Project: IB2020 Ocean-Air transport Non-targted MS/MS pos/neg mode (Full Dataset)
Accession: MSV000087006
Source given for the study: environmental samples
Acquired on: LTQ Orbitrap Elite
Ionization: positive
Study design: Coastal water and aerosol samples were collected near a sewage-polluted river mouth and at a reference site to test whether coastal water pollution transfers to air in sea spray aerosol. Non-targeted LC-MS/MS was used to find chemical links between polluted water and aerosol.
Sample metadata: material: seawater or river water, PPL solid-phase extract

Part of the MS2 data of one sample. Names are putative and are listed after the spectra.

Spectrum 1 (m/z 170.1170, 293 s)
over 50%: 125.095 [C8H13O+] / 170.117 [precursor]. 15 to 50%: 97.100 [C7H13+] / 107.085 [C8H11+] / 124.111 [C8H14N+] / 135.080 [C9H11O+] / 142.122 [C8H16NO+] / 152.106 [C9H14NO+] / 153.090 [C9H13O2+]. 4 to 15%: 79.054 [C6H7+] / 83.085 [C6H11+] / 93.069 [C7H9+] / 109.100 [C8H13+]. up to 4%: 67.054 [C5H7+] / 81.069 [C6H9+] / 86.059 [C4H8NO+] / 100.075 / 100.111 [C6H14N+] / 111.080 / 143.106.
Spectrum 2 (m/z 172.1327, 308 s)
over 50%: 109.100 [C8H13+] / 155.106 [C9H15O2+]. 15 to 50%: 154.122 [C9H16NO+] / 172.132 [precursor]. 4 to 15%: 67.054 [C5H7+] / 95.085 [C7H11+] / 119.085 [C9H11+] / 137.095 [C9H13O+]. up to 4%: 111.080.
Spectrum 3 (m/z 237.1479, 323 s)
over 50%: 237.147 [precursor]. 4 to 15%: 159.116 [C12H15+] / 177.126 [C12H17O+] / 181.085 [C10H13O3+] / 209.095 / 219.137 [C14H19O2+] / 225.065.
Spectrum 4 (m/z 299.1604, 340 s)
over 50%: 199.072 [C6H16O5P+]. 15 to 50%: 57.069 [C4H9+] / 83.085 [C6H11+] / 101.095 [C6H13O+] / 143.009 [C2H8O5P+] / 299.163. 4 to 15%: 55.054 [C4H7+] / 98.983 [H4O4P+] / 124.999 / 225.091 / 225.127 / 239.107 / 239.142 / 243.099 / 253.122 / 253.156 / 271.131 / 281.154. up to 4%: 211.110 / 239.070 / 271.096 / 281.115.
Spectrum 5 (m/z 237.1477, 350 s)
over 50%: 237.148 [precursor]. 4 to 15%: 159.116 [C12H15+] / 177.090 [C11H13O2+] / 177.127 [C12H17O+] / 181.085 [C10H13O3+] / 219.137 [C14H19O2+]. up to 4%: 121.064 [C8H9O+] / 135.080 [C9H11O+] / 149.095 [C10H13O+] / 163.074 [C10H11O2+] / 163.111 [C11H15O+] / 173.132 [C13H17+] / 177.054 / 181.100 / 191.106 [C12H15O2+] / 191.142 [C13H19O+] / 201.127 / 205.048 / 205.084 / 209.080 / 209.095 / 209.116 [C12H17O3+] / 209.131 / 219.098 / 222.103.
Spectrum 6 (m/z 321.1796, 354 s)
over 50%: 272.126 [C16H18NO3+] / 289.153 [C16H21N2O3+]. 15 to 50%: 150.054 [C8H8NO2+]. 4 to 15%: 97.064 [C6H9O+] / 122.059 [C7H8NO+] / 138.090 [C8H12NO+] / 140.106 [C8H14NO+] / 152.069 [C8H10NO2+] / 164.070 [C9H10NO2+] / 229.085 / 230.116 [C14H16NO2+] / 243.100 [C15H15O3+] / 244.132 [C15H18NO2+] / 257.152 / 261.108 / 261.149 / 264.085 / 275.162 / 289.112 / 303.160 / 304.152 [C17H22NO4+]. up to 4%: 201.089 / 215.106 / 229.120 / 243.136 / 247.092 / 275.125 / 303.123.
Spectrum 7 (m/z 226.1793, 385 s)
over 50%: 226.179 [precursor]. 15 to 50%: 163.147 [C12H19+] / 180.174 [C12H22N+] / 198.184 [C12H24NO+]. 4 to 15%: 81.069 [C6H9+] / 83.085 [C6H11+] / 95.085 [C7H11+] / 97.100 [C7H13+] / 107.085 [C8H11+] / 121.100 [C9H13+] / 173.132 [C13H17+] / 181.158 [C12H21O+] / 208.168 [C13H22NO+]. up to 4%: 93.069 [C7H9+] / 97.064 [C6H9O+] / 100.075 [C5H10NO+] / 109.100 [C8H13+] / 111.080 [C7H11O+] / 114.091 [C6H12NO+] / 123.116 / 124.111 [C8H14N+] / 125.095 [C8H13O+] / 128.106 [C7H14NO+] / 135.116 / 138.127 [C9H16N+] / 190.158 [C13H20N+] / 191.142 [C13H19O+] / 209.152 [C13H21O2+].
Spectrum 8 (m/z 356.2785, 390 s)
over 50%: 356.278 [precursor]. 15 to 50%: 58.065 [C3H8N+] / 123.116 [C9H15+]. 4 to 15%: 140.143 [C9H18N+]. up to 4%: 59.068 / 81.069 [C6H9+] / 84.080 [C5H10N+] / 124.119 / 141.146 / 217.142 [C11H21O4+].
Spectrum 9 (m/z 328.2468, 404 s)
over 50%: 158.117 [C8H16NO2+] / 328.246 [precursor]. 15 to 50%: 140.106 [C8H14NO+] / 141.090 / 176.127 [C8H18NO3+]. 4 to 15%: 95.085 / 98.096 / 123.080 [C8H11O+] / 310.235 [C18H32NO3+] / 311.220. up to 4%: 135.116 [C10H15+].
Spectrum 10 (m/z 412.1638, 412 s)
over 50%: 278.127 [C17H16N3O+ (*Nc1ncc(-c2ccc(O)cc2)nc1Cc1ccccc1)] / 412.163 [precursor]. 4 to 15%: 107.048 [C7H7O+ hydroxybenzyl] / 261.100 [C17H13N2O+ (*c1ncc(-c2ccc(O)cc2)nc1Cc1ccccc1)] / 288.111 [C18H14N3O+]. up to 4%: 91.054 [C7H7+ benzyl/tropylium] / 394.153 [C25H20N3O2+].
Spectrum 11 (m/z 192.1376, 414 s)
over 50%: 192.137 [precursor]. 15 to 50%: 119.048 [C8H7O+]. up to 4%: 100.075 [C5H10NO+].
Spectrum 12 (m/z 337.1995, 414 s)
over 50%: 235.131 [C14H19O3+] / 337.198 [precursor]. 15 to 50%: 151.074 [C9H11O2+]. 4 to 15%: 97.028 [C5H5O2+] / 189.126 [C13H17O+] / 207.136 [C13H19O2+] / 305.173 [C18H25O4+] / 319.188 [C19H27O4+]. up to 4%: 129.054 [C6H9O3+] / 155.031 / 217.120 / 249.108 / 259.131 / 287.163 [C18H23O3+] / 305.136 / 319.153.

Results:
1 (170.1170): Ion formula C9H16NO2+; adduct and structure open. May be an in-source fragment. Estimated probability 1.00.
2 (172.1327): Ion formula C9H18NO2+; adduct and structure open. Class: Lactones. Estimated probability 1.00.
3 (237.1479): Ion formula C14H21O3+; adduct and structure open.
Possible structures for C14H20O3 [M+H]+ (probability): 0.05 CC(=O)C1C(O)CCC2=CC(=O)CC(C)C21C; 0.04 Laevinol e, CC(=O)C1C(=O)CCC2=CC(O)CC(C)C21C; 0.04 COC1C=C2CCCC3C(=O)C(C)(C)CC23O1; 0.87 not listed
4 (299.1604): [M+H]+ of C12H27O6P. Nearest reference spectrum Bis(2-butoxyethyl) hydrogen phosphate, CCCCOCCOP(=O)(O)OCCOCCCC; the fit is partial, so an isomer is as likely.
5 (237.1477): C14H21O3+; most likely C14H20O3 as [M+H]+. No structure assigned.
6 (321.1796): C17H25N2O4+; most likely C17H24N2O4 as [M+H]+. No structure assigned.
7 (226.1793): Ion formula C13H24NO2+; adduct and structure open.
8 (356.2785): C20H38NO4+; most likely C20H37NO4 as [M+H]+. No structure assigned. Class: Fatty Acyls.
Possible structures for C20H37NO4 [M+H]+ (probability): 0.18 COC(=O)CCCCCCCCC(=O)OC1CC(C)(C)NC(C)(C)C1 (in silico); 0.03 CC1(C)CC(OC(=O)CCCCCCCCCC(=O)O)CC(C)(C)N1 (in silico); 0.79 not listed
9 (328.2468): Level 3: C18H33NO4 | [M+H]+ | CC(C)CC1NC(=O)CCCCCCCC(C)OC(=O)CC1O or isomer
10 (412.1638): C25H21N3O3, seen as [M+H]+. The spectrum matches Coelenteramide, O=C(Cc1ccc(O)cc1)Nc1ncc(-c2ccc(O)cc2)nc1Cc1ccccc1 (MSI level 2). Isomers are not excluded. Class: Benzenoids > Benzene and substituted derivatives.
11 (192.1376): Ion formula C12H18NO+; adduct and structure open. Class: Benzene and substituted derivatives.
12 (337.1995): Ion formula C19H29O5+; adduct and structure open. Estimated probability 1.00.
